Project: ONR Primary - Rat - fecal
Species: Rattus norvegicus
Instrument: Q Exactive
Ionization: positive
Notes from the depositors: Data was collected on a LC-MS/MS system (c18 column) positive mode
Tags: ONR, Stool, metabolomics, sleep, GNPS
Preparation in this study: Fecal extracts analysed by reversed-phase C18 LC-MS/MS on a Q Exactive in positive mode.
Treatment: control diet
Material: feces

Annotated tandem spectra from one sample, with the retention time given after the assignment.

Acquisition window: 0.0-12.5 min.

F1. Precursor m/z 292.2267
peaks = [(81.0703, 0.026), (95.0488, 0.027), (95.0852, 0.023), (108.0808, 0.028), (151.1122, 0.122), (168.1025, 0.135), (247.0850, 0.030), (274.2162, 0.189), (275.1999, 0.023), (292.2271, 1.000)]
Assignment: Ion formula C18H30NO2+; adduct and structure open. Estimated probability 0.97. RT = 4.0 min

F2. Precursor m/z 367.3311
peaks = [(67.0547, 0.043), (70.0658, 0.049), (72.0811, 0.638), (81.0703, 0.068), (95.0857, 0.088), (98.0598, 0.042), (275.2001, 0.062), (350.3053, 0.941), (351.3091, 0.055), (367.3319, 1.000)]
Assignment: Ion formula C22H43N2O2+; adduct and structure open. Estimated probability 0.99. RT = 4.9 min

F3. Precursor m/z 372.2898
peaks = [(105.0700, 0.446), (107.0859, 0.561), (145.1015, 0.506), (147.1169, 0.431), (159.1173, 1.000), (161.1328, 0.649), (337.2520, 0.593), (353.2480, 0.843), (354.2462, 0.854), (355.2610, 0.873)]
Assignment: Ion formula C24H38NO2+; adduct and structure open. Likely class: Steroids and steroid derivatives. Estimated probability 0.99. RT = 4.2 min

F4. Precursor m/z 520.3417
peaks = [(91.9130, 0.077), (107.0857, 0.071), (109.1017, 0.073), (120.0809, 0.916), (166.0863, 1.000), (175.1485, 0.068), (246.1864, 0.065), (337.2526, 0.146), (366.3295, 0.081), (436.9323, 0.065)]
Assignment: Ion formula C33H46NO4+; adduct and structure open. Likely class: Steroids and steroid derivatives. Estimated probability 0.93. RT = 4.9 min

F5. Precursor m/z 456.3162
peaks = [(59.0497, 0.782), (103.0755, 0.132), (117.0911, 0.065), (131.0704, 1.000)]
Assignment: C21H46NO9+; most likely C21H42O9 as [M+NH4]+. No structure assigned. Likely class: Organooxygen compounds. Estimated probability 0.99. RT = 4.3 min.
Possible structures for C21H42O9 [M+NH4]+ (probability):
  CC(O)COC(C)COC(C)COC(C)COC(C)COC(C)COC(C)C(=O)O (in silico), p=0.15
  CC(O)COC(C)COC(C)COC(C)COC(C)COC(C)COCCC(=O)O, p=0.05
  none of these, p=0.80

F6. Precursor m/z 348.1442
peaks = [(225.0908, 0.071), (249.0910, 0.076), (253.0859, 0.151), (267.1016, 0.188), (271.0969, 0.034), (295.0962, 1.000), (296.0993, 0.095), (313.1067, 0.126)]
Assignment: Ion formula C18H22NO6+; adduct and structure open. Estimated probability 0.99. RT = 3.4 min

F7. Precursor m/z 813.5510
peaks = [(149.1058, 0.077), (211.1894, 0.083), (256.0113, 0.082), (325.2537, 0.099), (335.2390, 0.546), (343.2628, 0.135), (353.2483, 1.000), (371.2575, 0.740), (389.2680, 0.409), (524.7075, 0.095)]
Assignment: Ion formula C48H77O10+; adduct and structure open. Likely class: Steroids and steroid derivatives. Estimated probability 1.00. RT = 4.8 min

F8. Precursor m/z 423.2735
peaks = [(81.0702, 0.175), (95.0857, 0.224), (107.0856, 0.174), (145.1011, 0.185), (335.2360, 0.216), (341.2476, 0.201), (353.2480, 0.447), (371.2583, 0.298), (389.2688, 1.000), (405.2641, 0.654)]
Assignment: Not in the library, but it fragments like a known compound (CC(CCC(=O)O)C1CCC2C3C(=O)C(O)C4CC(O)CCC4(C)C3CCC12C) offset by +15.9949 = +O. Ion C24H39O6+, neutral C24H38O6. Treat the relationship as a lead only. RT = 4.9 min

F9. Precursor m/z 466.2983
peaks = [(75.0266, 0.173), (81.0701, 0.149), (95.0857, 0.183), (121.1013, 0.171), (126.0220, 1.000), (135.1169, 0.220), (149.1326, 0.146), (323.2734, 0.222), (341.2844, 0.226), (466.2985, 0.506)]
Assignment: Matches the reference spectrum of Taurolithocholic acid. Formula C26H45NO5S, ion [M+H-H2O]+, structure CC(CCC(=O)NCCS(=O)(=O)O)C1CCC2C3CCC4CC(O)CCC4(C)C3CCC12C. Compound class: Steroids and steroid derivatives. RT = 5.2 min

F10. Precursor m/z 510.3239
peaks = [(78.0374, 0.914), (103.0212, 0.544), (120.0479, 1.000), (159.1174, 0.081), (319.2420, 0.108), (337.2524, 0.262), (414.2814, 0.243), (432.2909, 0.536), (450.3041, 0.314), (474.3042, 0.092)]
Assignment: C28H48NO5S+; most likely C28H47NO5S as [M+H]+. No structure assigned. Likely class: Steroids and steroid derivatives. Estimated probability 0.96. RT = 4.9 min.
Possible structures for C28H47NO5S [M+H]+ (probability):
  CC(=O)SCCNC(=O)CCC(C)C1CCC2C3C(O)C(O)C4CC(O)CCC4(C)C3CCC12C (in silico), p=0.15
  CC(=O)NCCSC(=O)CCC(C)C1CCC2C3C(O)C(O)C4CC(O)CCC4(C)C3CCC12C (in silico), p=0.05
  none of these, p=0.80

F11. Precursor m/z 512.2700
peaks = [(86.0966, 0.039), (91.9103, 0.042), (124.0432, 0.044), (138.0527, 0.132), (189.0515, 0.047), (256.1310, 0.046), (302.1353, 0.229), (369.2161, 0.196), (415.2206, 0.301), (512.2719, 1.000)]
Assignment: C26H39N3NaO6+; most likely C26H39N3O6 as [M+Na]+. No structure assigned. Likely class: Carboxylic acids and derivatives. Estimated probability 0.94. RT = 4.5 min

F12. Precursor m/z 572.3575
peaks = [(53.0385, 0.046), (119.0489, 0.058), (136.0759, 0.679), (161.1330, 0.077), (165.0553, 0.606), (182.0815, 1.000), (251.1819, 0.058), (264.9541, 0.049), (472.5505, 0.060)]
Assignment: C33H50NO7+; most likely C33H49NO7 as [M+H]+. No structure assigned. Likely class: Steroids and steroid derivatives. Estimated probability 0.96. RT = 4.5 min

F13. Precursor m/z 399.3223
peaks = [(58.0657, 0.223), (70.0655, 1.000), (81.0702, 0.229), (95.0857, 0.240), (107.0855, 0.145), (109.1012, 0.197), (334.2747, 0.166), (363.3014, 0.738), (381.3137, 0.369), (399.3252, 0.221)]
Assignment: C22H43N2O4+; most likely C22H42N2O4 as [M+H]+. No structure assigned. Estimated probability 0.92. RT = 4.5 min

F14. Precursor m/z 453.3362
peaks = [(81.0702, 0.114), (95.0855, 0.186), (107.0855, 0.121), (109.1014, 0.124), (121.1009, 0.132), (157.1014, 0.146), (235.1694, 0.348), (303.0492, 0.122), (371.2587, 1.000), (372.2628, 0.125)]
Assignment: Ion formula C30H45O3+; adduct and structure open. Estimated probability 0.90. RT = 4.4 min

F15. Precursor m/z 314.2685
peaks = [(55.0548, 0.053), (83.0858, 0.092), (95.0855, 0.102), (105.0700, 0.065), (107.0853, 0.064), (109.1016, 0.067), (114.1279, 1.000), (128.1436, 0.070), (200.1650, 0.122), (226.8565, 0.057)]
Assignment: Best ion formula, uncertain: C18H36NO3+. Estimated probability 0.90. RT = 4.4 min

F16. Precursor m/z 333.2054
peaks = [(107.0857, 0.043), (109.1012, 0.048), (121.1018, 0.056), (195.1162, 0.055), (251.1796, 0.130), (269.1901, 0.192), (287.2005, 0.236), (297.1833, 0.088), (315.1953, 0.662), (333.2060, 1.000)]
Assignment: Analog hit: a known compound | C=CC1(C)CC(O)C2(CCC3C(C)(C(=O)O)CCCC3(C)C2=O)C1 | [M+H]+ | delta -2.0157 | -H2. Likely C20H28O4, observed as [M+H]+. The formula is firmer than the structure. RT = 4.7 min

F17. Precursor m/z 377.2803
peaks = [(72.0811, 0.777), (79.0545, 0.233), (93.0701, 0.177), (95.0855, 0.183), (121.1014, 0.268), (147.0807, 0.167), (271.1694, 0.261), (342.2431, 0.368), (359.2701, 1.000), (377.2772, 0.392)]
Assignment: C22H37N2O3+; most likely C22H36N2O3 as [M+H]+. No structure assigned. Estimated probability 0.94. RT = 4.3 min

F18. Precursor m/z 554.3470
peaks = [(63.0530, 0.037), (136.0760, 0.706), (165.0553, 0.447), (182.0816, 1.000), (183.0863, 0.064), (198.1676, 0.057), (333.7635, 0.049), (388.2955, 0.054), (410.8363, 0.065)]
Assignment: C33H48NO6+; most likely C33H47NO6 as [M+H]+. No structure assigned. Likely class: Steroids and steroid derivatives. Estimated probability 0.95. RT = 4.5 min.
Possible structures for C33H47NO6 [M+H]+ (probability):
  7-oxotyrosinolithocholic acid, CC(CCC(=O)NC(Cc1ccc(O)cc1)C(=O)O)C1CCC2C3C(=O)CC4CC(O)CCC4(C)C3CCC12C, p=0.45
  CC(CCC(=O)NC(Cc1ccc(O)cc1)C(=O)O)C1CCC2C3CC(=O)C4CC(O)CCC4(C)C3CCC12C (in silico), p=0.06
  none of these, p=0.49

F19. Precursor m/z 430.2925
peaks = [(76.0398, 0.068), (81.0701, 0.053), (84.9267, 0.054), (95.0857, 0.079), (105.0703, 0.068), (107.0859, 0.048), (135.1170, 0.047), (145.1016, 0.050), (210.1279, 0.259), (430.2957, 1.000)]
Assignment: Ion formula C24H41NNaO4+; adduct and structure open. This ion alone may not settle the call. Estimated probability 0.96. RT = 4.2 min

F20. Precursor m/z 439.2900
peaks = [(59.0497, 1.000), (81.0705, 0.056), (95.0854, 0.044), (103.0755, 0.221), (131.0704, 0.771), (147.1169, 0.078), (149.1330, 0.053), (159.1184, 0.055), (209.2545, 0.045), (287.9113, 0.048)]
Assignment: C21H43O9+; most likely C21H42O9 as [M+H]+. No structure assigned. Likely class: Organooxygen compounds. Estimated probability 0.95. RT = 4.3 min.
Possible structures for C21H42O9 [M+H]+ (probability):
  CC(O)COC(C)COC(C)COC(C)COC(C)COC(C)COC(C)C(=O)O (in silico), p=0.17
  CC(O)COC(C)COC(C)COC(C)COC(C)COC(C)COCCC(=O)O, p=0.08
  none of these, p=0.75

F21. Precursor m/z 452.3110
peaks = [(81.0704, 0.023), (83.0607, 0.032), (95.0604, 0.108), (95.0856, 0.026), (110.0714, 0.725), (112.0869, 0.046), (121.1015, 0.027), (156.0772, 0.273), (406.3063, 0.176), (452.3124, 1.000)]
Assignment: C24H42N3O5+; most likely C24H41N3O5 as [M+H]+. No structure assigned. Likely class: Carboxylic acids and derivatives. Estimated probability 0.91. RT = 4.0 min.
Possible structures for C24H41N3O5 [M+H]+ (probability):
  O=C(O)CCCCCCCCCCCCCCCCC(=O)NC(Cc1cnc[nH]1)C(=O)O (in silico), p=0.09
  O=C(CCCCCCCC1OC1CCCCCCCCO)NC(Cc1cnc[nH]1)C(=O)O (in silico), p=0.05
  none of these, p=0.86

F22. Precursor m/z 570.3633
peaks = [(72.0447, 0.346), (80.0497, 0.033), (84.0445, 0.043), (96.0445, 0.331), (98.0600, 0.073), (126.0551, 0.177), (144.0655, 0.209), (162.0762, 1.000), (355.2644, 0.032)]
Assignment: C30H52NO9+; most likely C30H51NO9 as [M+H]+. No structure assigned. Likely class: Steroids and steroid derivatives. Estimated probability 0.96. RT = 3.5 min

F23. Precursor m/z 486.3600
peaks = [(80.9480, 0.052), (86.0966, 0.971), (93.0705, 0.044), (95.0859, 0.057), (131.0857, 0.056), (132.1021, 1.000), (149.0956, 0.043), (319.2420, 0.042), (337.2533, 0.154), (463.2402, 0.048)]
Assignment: Ion formula C30H48NO4+; adduct and structure open. Likely class: Steroids and steroid derivatives. Estimated probability 0.99. RT = 5.0 min
